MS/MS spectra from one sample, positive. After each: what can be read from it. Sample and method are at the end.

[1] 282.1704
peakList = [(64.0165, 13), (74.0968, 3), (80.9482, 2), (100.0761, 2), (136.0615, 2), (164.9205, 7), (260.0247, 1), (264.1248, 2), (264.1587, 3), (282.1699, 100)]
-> Ion formula C15H24NO4+; adduct and structure open. (p = 0.90). Observed at 0.9 min.
Peak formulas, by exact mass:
  282.1699 C15H24NO4+ (precursor)
  136.0615 C4H10NO4+
  100.0761 C5H10NO+
  74.0968 C4H12N+

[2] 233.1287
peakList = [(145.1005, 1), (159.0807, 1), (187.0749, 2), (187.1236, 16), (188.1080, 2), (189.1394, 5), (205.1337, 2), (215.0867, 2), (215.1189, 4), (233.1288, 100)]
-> Ion formula C13H17N2O2+; adduct and structure open. (p = 1.00). Observed at 1.5 min.
Peak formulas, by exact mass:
  233.1288 C13H17N2O2+ (precursor)
  215.1189 C13H15N2O+ (loss of H2O)
  205.1337 C12H17N2O+ (loss of CO)
  189.1394 C12H17N2+ (loss of CO2)
  188.1080 C12H14NO+ (loss of CH3NO)
  187.1236 C12H15N2+ (loss of CH2O2)
  159.0807 C11H11O+ (loss of C2H6N2O)

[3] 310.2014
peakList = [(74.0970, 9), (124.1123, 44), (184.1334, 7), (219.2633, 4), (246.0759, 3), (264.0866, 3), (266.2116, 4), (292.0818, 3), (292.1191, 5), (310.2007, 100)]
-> Ion formula C17H28NO4+; adduct and structure open. (p = 0.98). Observed at 1.7 min.
Peak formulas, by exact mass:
  310.2007 C17H28NO4+ (precursor)
  266.2116 C16H28NO2+ (loss of CO2)
  184.1334 C10H18NO2+
  124.1123 C8H14N+
  74.0970 C4H12N+

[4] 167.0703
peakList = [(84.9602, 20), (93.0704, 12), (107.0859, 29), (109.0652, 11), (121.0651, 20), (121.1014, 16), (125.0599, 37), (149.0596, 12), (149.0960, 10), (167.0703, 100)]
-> Ion formula C9H11O3+; adduct and structure open. (p = 1.00). Observed at 3.9 min.
Peak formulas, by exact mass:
  167.0703 C9H11O3+ (precursor)
  149.0596 C9H9O2+ (loss of H2O)
  125.0599 C7H9O2+ (loss of C2H2O)
  121.0651 C8H9O+ (loss of CH2O2)
  109.0652 C7H9O+ (loss of C2H2O2)
  93.0704 C7H9+ (loss of C2H2O3)

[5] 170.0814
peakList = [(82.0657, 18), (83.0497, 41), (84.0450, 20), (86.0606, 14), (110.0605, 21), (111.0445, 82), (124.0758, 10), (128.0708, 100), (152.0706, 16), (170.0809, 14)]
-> Level 3: related to the [M+H]+ ion of 2-Acetamidophenol, CC(=O)Nc1ccccc1O, with +H2O (+18.0106 Da). Ion formula C8H12NO3+. The scaffold is a hypothesis. Observed at 1.2 min.
Peak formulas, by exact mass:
  170.0809 C8H12NO3+ (precursor)
  152.0706 C8H10NO2+ (loss of H2O)
  128.0708 C6H10NO2+ (loss of C2H2O)
  111.0445 C6H7O2+ (loss of C2H5NO)
  110.0605 C6H8NO+ (loss of C2H4O2)
  83.0497 C5H7O+ (loss of C3H5NO2)
  82.0657 C5H8N+ (loss of C3H4O3)

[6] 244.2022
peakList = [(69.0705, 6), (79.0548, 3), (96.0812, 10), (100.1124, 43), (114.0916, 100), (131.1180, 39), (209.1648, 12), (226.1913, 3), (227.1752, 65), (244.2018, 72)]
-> Ion formula C12H26N3O2+; adduct and structure open. (p = 1.00). Observed at 0.9 min.
Peak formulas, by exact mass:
  244.2018 C12H26N3O2+ (precursor)
  227.1752 C12H23N2O2+ (loss of NH3)
  209.1648 C12H21N2O+ (loss of H2O + NH3)
  131.1180 C6H15N2O+
  114.0916 C6H12NO+
  100.1124 C6H14N+
  96.0812 C6H10N+
  69.0705 C5H9+

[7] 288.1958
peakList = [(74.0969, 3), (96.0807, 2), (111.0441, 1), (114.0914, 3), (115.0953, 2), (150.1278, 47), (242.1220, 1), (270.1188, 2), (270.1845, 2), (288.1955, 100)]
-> Ion formula C18H26NO2+; adduct and structure open. (p = 0.99). Observed at 3.0 min.
Peak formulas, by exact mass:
  288.1955 C18H26NO2+ (precursor)
  150.1278 C10H16N+
  114.0914 C6H12NO+
  74.0969 C4H12N+

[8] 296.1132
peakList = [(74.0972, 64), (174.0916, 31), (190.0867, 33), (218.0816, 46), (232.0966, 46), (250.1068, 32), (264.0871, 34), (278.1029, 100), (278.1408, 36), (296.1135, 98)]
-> Ion formula C14H18NO6+; adduct and structure open. (p = 1.00). Observed at 2.3 min.
Peak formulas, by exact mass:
  296.1135 C14H18NO6+ (precursor)
  278.1029 C14H16NO5+ (loss of H2O)
  264.0871 C13H14NO5+ (loss of CH4O)
  232.0966 C13H14NO3+ (loss of CH2O2 + H2O)
  218.0816 C12H12NO3+ (loss of C2H6O3)
  190.0867 C11H12NO2+
  174.0916 C11H12NO+
  74.0972 C4H12N+

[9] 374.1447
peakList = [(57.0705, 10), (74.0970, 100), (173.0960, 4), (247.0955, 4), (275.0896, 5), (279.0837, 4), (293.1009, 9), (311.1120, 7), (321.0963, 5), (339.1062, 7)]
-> Ion formula C16H24NO9+; adduct and structure open. This ion alone may not settle the call. (p = 0.92). Observed at 2.7 min.
Peak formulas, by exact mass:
  74.0970 C4H12N+
  57.0705 C4H9+

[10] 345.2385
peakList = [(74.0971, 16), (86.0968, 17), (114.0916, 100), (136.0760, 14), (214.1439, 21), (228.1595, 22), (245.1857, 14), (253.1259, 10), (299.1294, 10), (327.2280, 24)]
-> Likely formula C17H32N2O5 ([M+H]+, ion C17H33N2O5+). (p = 0.92). Observed at 3.4 min.
Peak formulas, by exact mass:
  327.2280 C17H31N2O4+ (loss of H2O)
  228.1595 C12H22NO3+
  214.1439 C11H20NO3+
  136.0760 C8H10NO+
  114.0916 C6H12NO+
  86.0968 C5H12N+
  74.0971 C4H12N+

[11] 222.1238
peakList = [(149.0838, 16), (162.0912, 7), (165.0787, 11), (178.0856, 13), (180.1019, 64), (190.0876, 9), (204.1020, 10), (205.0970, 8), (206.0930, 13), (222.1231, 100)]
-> Likely formula C11H15N3O2 ([M+H]+, ion C11H16N3O2+). (p = 0.94). Observed at 2.1 min.
Candidates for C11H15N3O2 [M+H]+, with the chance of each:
  7,8-dimethoxy-4,5-dihydro-1H-1,3-benzodiazepin-2-amine, COc1cc2c(cc1OC)NC(N)=NCC2 (0.43)
  5-(3,4-dimethoxyphenyl)-4,5-dihydro-1H-imidazol-2-amine, COc1ccc(C2CN=C(N)N2)cc1OC (0.12)
  6,7-dimethoxy-N-methyl-3,4-dihydro-1H-quinazolin-2-imine, CN=C1NCc2cc(OC)c(OC)cc2N1 (0.03)
  other (0.42)
Peak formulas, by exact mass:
  222.1231 C11H16N3O2+ (precursor)
  206.0930 C10H12N3O2+ (loss of CH4)
  205.0970 C11H13N2O2+ (loss of NH3)
  180.1019 C10H14NO2+ (loss of CH2N2)
  165.0787 C9H11NO2+•
  162.0912 C10H12NO+ (loss of CH4N2O)
  149.0838 C9H11NO+•

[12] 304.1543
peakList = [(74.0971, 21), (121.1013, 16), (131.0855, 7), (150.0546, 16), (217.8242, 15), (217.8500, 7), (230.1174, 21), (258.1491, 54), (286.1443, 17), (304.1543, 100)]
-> Likely formula C17H21NO4 ([M+H]+, ion C17H22NO4+). (p = 0.93). Observed at 2.6 min.
Peak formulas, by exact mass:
  304.1543 C17H22NO4+ (precursor)
  286.1443 C17H20NO3+ (loss of H2O)
  258.1491 C16H20NO2+ (loss of CH2O2)
  230.1174 C14H16NO2+ (loss of C3H6O2)
  150.0546 C8H8NO2+
  131.0855 C10H11+
  121.1013 C9H13+
  74.0971 C4H12N+

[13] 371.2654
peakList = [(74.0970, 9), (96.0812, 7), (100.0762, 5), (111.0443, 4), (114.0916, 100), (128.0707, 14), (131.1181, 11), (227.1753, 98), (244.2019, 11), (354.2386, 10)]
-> Likely formula C18H34N4O4 ([M+H]+, ion C18H35N4O4+). (p = 0.97). Observed at 2.6 min.
Candidates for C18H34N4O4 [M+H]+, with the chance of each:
  NC(=O)CCCCCNC(=O)CCCCCNC(=O)CCCCC(N)=O (in silico) (0.22)
  other (0.78)
Peak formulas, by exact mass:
  244.2019 C12H26N3O2+
  227.1753 C12H23N2O2+
  131.1181 C6H15N2O+
  128.0707 C6H10NO2+
  114.0916 C6H12NO+
  111.0443 C6H7O2+
  100.0762 C5H10NO+
  96.0812 C6H10N+
  74.0970 C4H12N+

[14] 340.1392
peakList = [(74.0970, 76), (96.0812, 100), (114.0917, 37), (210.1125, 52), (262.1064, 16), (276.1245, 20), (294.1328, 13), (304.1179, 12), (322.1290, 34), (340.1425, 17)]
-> Likely formula C16H21NO7 ([M+H]+, ion C16H22NO7+). (p = 0.84). Observed at 3.4 min.
Peak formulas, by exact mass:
  340.1425 C16H22NO7+ (precursor)
  322.1290 C16H20NO6+ (loss of H2O)
  276.1245 C15H18NO4+ (loss of CH2O2 + H2O)
  210.1125 C11H16NO3+
  114.0917 C6H12NO+
  96.0812 C6H10N+
  74.0970 C4H12N+

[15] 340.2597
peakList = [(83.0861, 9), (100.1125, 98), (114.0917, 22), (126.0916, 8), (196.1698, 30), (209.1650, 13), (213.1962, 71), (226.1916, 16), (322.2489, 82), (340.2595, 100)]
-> Likely formula C18H33N3O3 ([M+H]+, ion C18H34N3O3+). (p = 0.91). Observed at 3.3 min.
Candidates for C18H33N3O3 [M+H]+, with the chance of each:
  O=C1CCCCCNC(=O)CCCCC(=O)NCCCCCCN1 (in silico) (0.17)
  O=C1CCCCCNC(=O)CCCCCNC(=O)CCCCCN1 (0.12)
  other (0.71)
Peak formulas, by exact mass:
  340.2595 C18H34N3O3+ (precursor)
  226.1916 C12H24N3O+
  213.1962 C12H25N2O+
  209.1650 C12H21N2O+
  196.1698 C12H22NO+
  126.0916 C7H12NO+
  114.0917 C6H12NO+
  100.1125 C6H14N+
  83.0861 C6H11+

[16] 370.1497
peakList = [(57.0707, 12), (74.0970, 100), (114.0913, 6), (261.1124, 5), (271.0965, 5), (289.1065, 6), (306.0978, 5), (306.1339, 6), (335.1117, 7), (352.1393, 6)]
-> Tentative composition C17H24NO8+. (p = 0.81). Observed at 3.2 min.
Peak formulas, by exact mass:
  352.1393 C17H22NO7+ (loss of H2O)
  306.1339 C16H20NO5+ (loss of CH2O2 + H2O)
  306.0978 C15H16NO6+ (loss of C2H8O2)
  271.0965 C16H15O4+ (loss of CH9NO4)
  261.1124 C15H17O4+
  114.0913 C6H12NO+
  74.0970 C4H12N+
  57.0707 C4H9+

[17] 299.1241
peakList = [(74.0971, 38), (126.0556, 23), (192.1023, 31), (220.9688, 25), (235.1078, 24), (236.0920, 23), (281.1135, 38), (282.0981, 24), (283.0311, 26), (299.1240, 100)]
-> Tentative composition C13H19N2O6+. (p = 0.60). Observed at 1.4 min.
Peak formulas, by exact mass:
  299.1240 C13H19N2O6+ (precursor)
  282.0981 C13H16NO6+ (loss of NH3)
  281.1135 C13H17N2O5+ (loss of H2O)
  236.0920 C12H14NO4+ (loss of CH5NO2)
  235.1078 C12H15N2O3+ (loss of CH2O2 + H2O)
  192.1023 C11H14NO2+
  126.0556 C6H8NO2+
  74.0971 C4H12N+

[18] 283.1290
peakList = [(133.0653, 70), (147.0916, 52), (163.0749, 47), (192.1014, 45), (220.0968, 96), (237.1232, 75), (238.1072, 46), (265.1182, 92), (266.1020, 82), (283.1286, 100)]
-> Ion formula C13H19N2O5+; adduct and structure open. (p = 0.99). Observed at 2.0 min.
Peak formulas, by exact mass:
  283.1286 C13H19N2O5+ (precursor)
  265.1182 C13H17N2O4+ (loss of H2O)
  238.1072 C12H16NO4+ (loss of CH3NO)
  237.1232 C12H17N2O3+ (loss of CH2O2)
  220.0968 C12H14NO3+ (loss of CH5NO2)
  147.0916 C9H11N2+
  133.0653 C9H9O+

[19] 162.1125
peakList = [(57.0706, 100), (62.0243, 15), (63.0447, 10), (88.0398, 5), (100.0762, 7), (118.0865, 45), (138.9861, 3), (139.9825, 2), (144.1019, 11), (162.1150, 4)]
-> Ion formula C7H16NO3+; adduct and structure open. Likely class: Carboxylic acids and derivatives. (p = 1.00). Observed at 3.3 min.
Peak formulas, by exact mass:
  144.1019 C7H14NO2+ (loss of H2O)
  118.0865 C5H12NO2+ (loss of C2H4O)
  100.0762 C5H10NO+ (loss of C2H6O2)
  88.0398 C3H6NO2+ (loss of C4H10O)
  63.0447 C2H7O2+ (loss of C5H9NO)
  62.0243 CH4NO2+
  57.0706 C4H9+

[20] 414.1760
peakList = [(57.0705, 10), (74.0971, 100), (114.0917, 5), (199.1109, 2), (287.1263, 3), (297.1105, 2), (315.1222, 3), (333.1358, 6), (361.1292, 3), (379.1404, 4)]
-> Ion formula C19H28NO9+; adduct and structure open. (p = 0.92). Observed at 3.9 min.
Peak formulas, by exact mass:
  57.0705 C4H9+

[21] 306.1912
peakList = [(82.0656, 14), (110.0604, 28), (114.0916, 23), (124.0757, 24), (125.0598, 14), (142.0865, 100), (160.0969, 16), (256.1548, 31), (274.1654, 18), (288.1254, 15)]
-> Likely formula C14H27NO6 ([M+H]+, ion C14H28NO6+). (p = 0.93). Observed at 3.4 min.
Peak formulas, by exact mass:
  274.1654 C13H24NO5+ (loss of CH4O)
  256.1548 C13H22NO4+ (loss of CH6O2)
  160.0969 C7H14NO3+
  142.0865 C7H12NO2+
  125.0598 C7H9O2+
  124.0757 C7H10NO+
  114.0916 C6H12NO+
  110.0604 C6H8NO+
  82.0656 C5H8N+

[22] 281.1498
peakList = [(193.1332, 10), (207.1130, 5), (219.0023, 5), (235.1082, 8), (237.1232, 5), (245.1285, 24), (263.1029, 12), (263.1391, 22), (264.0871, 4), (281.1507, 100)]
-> Ion formula C14H21N2O4+; adduct and structure open. (p = 0.95). Observed at 1.4 min.
Peak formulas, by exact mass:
  281.1507 C14H21N2O4+ (precursor)
  263.1391 C14H19N2O3+ (loss of H2O)
  245.1285 C14H17N2O2+ (loss of 2 H2O)
  237.1232 C12H17N2O3+ (loss of C2H4O)
  235.1082 C12H15N2O3+ (loss of C2H6O)
  207.1130 C11H15N2O2+ (loss of C3H6O2)
  193.1332 C11H17N2O+ (loss of C3H4O3)

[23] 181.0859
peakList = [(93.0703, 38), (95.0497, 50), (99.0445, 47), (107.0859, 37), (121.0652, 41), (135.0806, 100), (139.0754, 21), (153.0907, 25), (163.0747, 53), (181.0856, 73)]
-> Ion formula C10H13O3+; adduct and structure open. (p = 1.00). Observed at 3.0 min.
Peak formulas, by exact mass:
  181.0856 C10H13O3+ (precursor)
  153.0907 C9H13O2+ (loss of CO)
  139.0754 C8H11O2+ (loss of C2H2O)
  135.0806 C9H11O+ (loss of CH2O2)
  121.0652 C8H9O+ (loss of C2H4O2)
  107.0859 C8H11+ (loss of C2H2O3)
  99.0445 C5H7O2+ (loss of C5H6O)
  95.0497 C6H7O+ (loss of C4H6O2)
  93.0703 C7H9+ (loss of C3H4O3)

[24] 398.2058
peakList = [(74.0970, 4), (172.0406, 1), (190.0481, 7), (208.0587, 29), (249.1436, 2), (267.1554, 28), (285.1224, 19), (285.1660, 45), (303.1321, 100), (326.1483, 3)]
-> No annotation. Observed at 2.0 min.

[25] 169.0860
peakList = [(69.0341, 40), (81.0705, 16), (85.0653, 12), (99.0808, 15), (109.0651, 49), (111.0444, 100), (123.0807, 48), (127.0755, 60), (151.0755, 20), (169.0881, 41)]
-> Ion formula C9H13O3+; adduct and structure open. (p = 1.00). Observed at 2.8 min.
Candidates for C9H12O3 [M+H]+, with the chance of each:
  3-methyl-2-(3-oxobutyl)-2H-furan-5-one, CC(=O)CCC1OC(=O)C=C1C (0.18)
  Epoxyoxophorone, CC1(C)CC(=O)C2OC2(C)C1=O (0.04)
  2-(3-oxobutyl)cyclopentane-1,3-dione, CC(=O)CCC1C(=O)CCC1=O (0.03)
  CC(=O)CCC1=C(C)COC1=O (in silico) (0.03)
  other (0.72)
Peak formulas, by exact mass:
  169.0881 C9H13O3+ (precursor)
  151.0755 C9H11O2+ (loss of H2O)
  127.0755 C7H11O2+ (loss of C2H2O)
  123.0807 C8H11O+ (loss of CH2O2)
  111.0444 C6H7O2+ (loss of C3H6O)
  109.0651 C7H9O+ (loss of C2H4O2)
  99.0808 C6H11O+ (loss of C3H2O2)
  85.0653 C5H9O+ (loss of C4H4O2)
  81.0705 C6H9+ (loss of C3H4O3)
  69.0341 C4H5O+

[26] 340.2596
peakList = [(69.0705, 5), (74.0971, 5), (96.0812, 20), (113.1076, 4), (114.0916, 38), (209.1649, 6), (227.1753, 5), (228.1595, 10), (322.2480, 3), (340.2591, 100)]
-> Ion formula C18H34N3O3+; adduct and structure open. (p = 0.99). Observed at 3.0 min.
Peak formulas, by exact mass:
  340.2591 C18H34N3O3+ (precursor)
  228.1595 C12H22NO3+
  227.1753 C12H23N2O2+
  209.1649 C12H21N2O+
  114.0916 C6H12NO+
  113.1076 C6H13N2+
  96.0812 C6H10N+
  74.0971 C4H12N+
  69.0705 C5H9+

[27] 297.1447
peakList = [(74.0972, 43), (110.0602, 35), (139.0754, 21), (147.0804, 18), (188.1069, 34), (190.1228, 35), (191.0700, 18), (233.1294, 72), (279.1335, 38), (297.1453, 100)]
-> Ion formula C14H21N2O5+; adduct and structure open. (p = 0.97). Observed at 2.1 min.
Peak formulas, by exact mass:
  297.1453 C14H21N2O5+ (precursor)
  233.1294 C13H17N2O2+ (loss of CH2O2 + H2O)
  191.0700 C11H11O3+
  190.1228 C12H16NO+
  188.1069 C12H14NO+
  147.0804 C10H11O+
  139.0754 C8H11O2+
  110.0602 C6H8NO+
  74.0972 C4H12N+

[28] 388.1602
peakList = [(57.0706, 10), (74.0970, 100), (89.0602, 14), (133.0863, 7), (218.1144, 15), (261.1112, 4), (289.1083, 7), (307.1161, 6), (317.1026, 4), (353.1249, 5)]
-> Ion formula C17H26NO9+; adduct and structure open. (p = 0.95). Observed at 2.8 min.
Peak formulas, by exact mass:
  353.1249 C17H21O8+ (loss of H2O + NH3)
  317.1026 C17H17O6+ (loss of H9NO3)
  289.1083 C16H17O5+ (loss of CH9NO4)
  133.0863 C6H13O3+
  89.0602 C4H9O2+
  57.0706 C4H9+

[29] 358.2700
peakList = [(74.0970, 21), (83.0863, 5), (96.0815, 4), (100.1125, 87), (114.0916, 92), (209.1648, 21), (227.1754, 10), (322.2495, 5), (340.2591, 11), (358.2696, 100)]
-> Likely formula C18H35N3O4 ([M+H]+, ion C18H36N3O4+). (p = 0.94). Observed at 2.3 min.
Candidates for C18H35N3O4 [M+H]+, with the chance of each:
  6-[6-(6-aminohexanoylamino)hexanoylamino]hexanoic acid, NCCCCCC(=O)NCCCCCC(=O)NCCCCCC(=O)O (0.48)
  NCCCCCCNC(=O)CCCCC(=O)NCCCCCC(=O)O (in silico) (0.06)
  other (0.46)
Peak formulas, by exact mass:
  358.2696 C18H36N3O4+ (precursor)
  322.2495 C18H32N3O2+ (loss of 2 H2O)
  227.1754 C12H23N2O2+
  209.1648 C12H21N2O+
  114.0916 C6H12NO+
  100.1125 C6H14N+
  96.0815 C6H10N+
  83.0863 C6H11+
  74.0970 C4H12N+

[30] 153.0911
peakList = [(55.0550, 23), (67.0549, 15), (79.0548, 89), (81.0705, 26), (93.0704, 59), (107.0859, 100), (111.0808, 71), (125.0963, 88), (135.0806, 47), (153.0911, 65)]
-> Ion formula C9H13O2+; adduct and structure open. (p = 1.00). Observed at 3.4 min.
Peak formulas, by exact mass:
  153.0911 C9H13O2+ (precursor)
  135.0806 C9H11O+ (loss of H2O)
  125.0963 C8H13O+ (loss of CO)
  111.0808 C7H11O+ (loss of C2H2O)
  107.0859 C8H11+ (loss of CH2O2)
  93.0704 C7H9+ (loss of C2H4O2)
  81.0705 C6H9+ (loss of C3H4O2)
  79.0548 C6H7+ (loss of C3H6O2)
  67.0549 C5H7+ (loss of C4H6O2)
  55.0550 C4H7+ (loss of C5H6O2)

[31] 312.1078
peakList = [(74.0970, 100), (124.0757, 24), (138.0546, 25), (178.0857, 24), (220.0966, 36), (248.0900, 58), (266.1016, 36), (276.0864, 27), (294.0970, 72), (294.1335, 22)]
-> Ion formula C14H18NO7+; adduct and structure open. (p = 0.99). Observed at 2.1 min.
Peak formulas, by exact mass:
  220.0966 C12H14NO3+ (loss of C2H4O4)
  138.0546 C7H8NO2+
  124.0757 C7H10NO+
  74.0970 C4H12N+

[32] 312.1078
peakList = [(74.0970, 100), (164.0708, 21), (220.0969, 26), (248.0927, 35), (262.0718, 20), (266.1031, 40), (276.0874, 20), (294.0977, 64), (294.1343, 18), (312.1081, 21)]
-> Likely formula C14H17NO7 ([M+H]+, ion C14H18NO7+). (p = 0.78). Observed at 2.6 min.
Candidates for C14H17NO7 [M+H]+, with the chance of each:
  O=C(O)CCC(NC(Cc1ccc(O)cc1)C(=O)O)C(=O)O (0.27)
  Dhurrin, N#CC(OC1OC(CO)C(O)C(O)C1O)c1ccc(O)cc1 (0.06)
  other (0.67)
Peak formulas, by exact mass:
  312.1081 C14H18NO7+ (precursor)
  294.0977 C14H16NO6+ (loss of H2O)
  276.0874 C14H14NO5+ (loss of 2 H2O)
  266.1031 C13H16NO5+ (loss of CH2O2)
  262.0718 C13H12NO5+ (loss of CH6O2)
  248.0927 C13H14NO4+ (loss of CH2O2 + H2O)
  220.0969 C12H14NO3+ (loss of C2H4O4)
  164.0708 C9H10NO2+
  74.0970 C4H12N+

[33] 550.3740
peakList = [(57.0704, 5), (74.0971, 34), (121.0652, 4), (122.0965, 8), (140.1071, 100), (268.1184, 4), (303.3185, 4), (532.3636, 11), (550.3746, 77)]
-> Likely formula C31H51NO7 ([M+H]+, ion C31H52NO7+). (p = 0.71). Observed at 4.0 min.
Peak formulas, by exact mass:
  550.3746 C31H52NO7+ (precursor)
  532.3636 C31H50NO6+ (loss of H2O)
  140.1071 C8H14NO+
  122.0965 C8H12N+
  74.0971 C4H12N+
  57.0704 C4H9+

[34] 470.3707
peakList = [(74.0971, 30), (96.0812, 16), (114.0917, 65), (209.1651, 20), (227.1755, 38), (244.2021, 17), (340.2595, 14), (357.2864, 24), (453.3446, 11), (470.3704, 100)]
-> Tentative composition C24H48N5O4+. (p = 0.84). Observed at 2.4 min.
Peak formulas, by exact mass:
  470.3704 C24H48N5O4+ (precursor)
  453.3446 C24H45N4O4+ (loss of NH3)
  357.2864 C18H37N4O3+
  244.2021 C12H26N3O2+
  227.1755 C12H23N2O2+
  209.1651 C12H21N2O+
  114.0917 C6H12NO+
  96.0812 C6H10N+
  74.0971 C4H12N+

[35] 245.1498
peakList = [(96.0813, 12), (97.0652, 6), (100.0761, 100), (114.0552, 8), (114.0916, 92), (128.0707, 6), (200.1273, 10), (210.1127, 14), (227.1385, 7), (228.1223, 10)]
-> Likely formula C11H20N2O4 ([M+H]+, ion C11H21N2O4+). (p = 0.85). Observed at 1.8 min.
Peak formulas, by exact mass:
  210.1127 C11H16NO3+ (loss of H2O + NH3)
  128.0707 C6H10NO2+
  114.0916 C6H12NO+
  114.0552 C5H8NO2+
  100.0761 C5H10NO+
  97.0652 C6H9O+
  96.0813 C6H10N+

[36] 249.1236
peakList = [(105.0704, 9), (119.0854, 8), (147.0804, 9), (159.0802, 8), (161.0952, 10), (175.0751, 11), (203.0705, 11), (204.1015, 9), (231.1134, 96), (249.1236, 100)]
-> Ion formula C13H17N2O3+; adduct and structure open. Possibly formed in the source. (p = 0.99). Observed at 1.9 min.
Peak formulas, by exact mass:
  249.1236 C13H17N2O3+ (precursor)
  231.1134 C13H15N2O2+ (loss of H2O)
  204.1015 C12H14NO2+ (loss of CH3NO)
  203.0705 C12H11O3+ (loss of CH6N2)
  175.0751 C11H11O2+ (loss of C2H6N2O)
  159.0802 C11H11O+ (loss of C2H6N2O2)
  147.0804 C10H11O+
  119.0854 C9H11+
  105.0704 C8H9+

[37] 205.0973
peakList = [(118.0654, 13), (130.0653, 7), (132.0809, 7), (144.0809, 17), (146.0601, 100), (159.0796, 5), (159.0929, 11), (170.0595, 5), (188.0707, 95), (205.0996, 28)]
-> Tryptophan, C11H12N2O2, [M+H]+, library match (level 2). SMILES NC(Cc1c[nH]c2ccccc12)C(=O)O Ambiguous: O=C(O)CNCc1c[nH]c2ccccc12 fits too. Observed at 1.8 min.
Peak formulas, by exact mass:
  205.0996 C11H13N2O2+ (precursor)
  188.0707 C11H10NO2+ (loss of NH3)
  159.0929 C10H11N2+ (loss of CH2O2)
  146.0601 C9H8NO+ (loss of C2H5NO)
  144.0809 C10H10N+ (loss of CH3NO2)
  132.0809 C9H10N+ (loss of C2H3NO2)
  130.0653 C9H8N+ (loss of C2H5NO2)
  118.0654 C8H8N+ (loss of C3H5NO2)

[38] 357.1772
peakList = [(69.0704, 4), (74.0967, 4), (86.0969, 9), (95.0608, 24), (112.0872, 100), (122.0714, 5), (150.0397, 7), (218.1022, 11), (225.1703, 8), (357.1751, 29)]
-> Likely formula C15H24N4O6 ([M+H]+, ion C15H25N4O6+). Likely class: Carboxylic acids and derivatives. (p = 0.98). Observed at 1.0 min.
Candidates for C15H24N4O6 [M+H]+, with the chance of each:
  CCC(C)C(NC(=O)C(O)C(O)C(=O)O)C(=O)NCCc1cnc[nH]1 (in silico) (0.15)
  other (0.85)
Peak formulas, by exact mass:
  357.1751 C15H25N4O6+ (precursor)
  218.1022 C9H16NO5+
  150.0397 C4H8NO5+
  122.0714 C6H8N3+
  112.0872 C5H10N3+
  95.0608 C5H7N2+
  86.0969 C5H12N+
  74.0967 C4H12N+

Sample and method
Source given for the study: environmental samples
Mass spectrometer: Q Exactive
Study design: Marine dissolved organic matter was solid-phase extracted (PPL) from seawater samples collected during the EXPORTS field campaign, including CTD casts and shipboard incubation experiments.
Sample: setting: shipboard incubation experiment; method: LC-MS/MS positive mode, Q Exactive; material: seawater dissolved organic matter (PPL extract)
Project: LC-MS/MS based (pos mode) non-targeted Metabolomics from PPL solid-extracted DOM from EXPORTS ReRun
Tags: dom, EXPORTS, Marine Metabolomics
Repository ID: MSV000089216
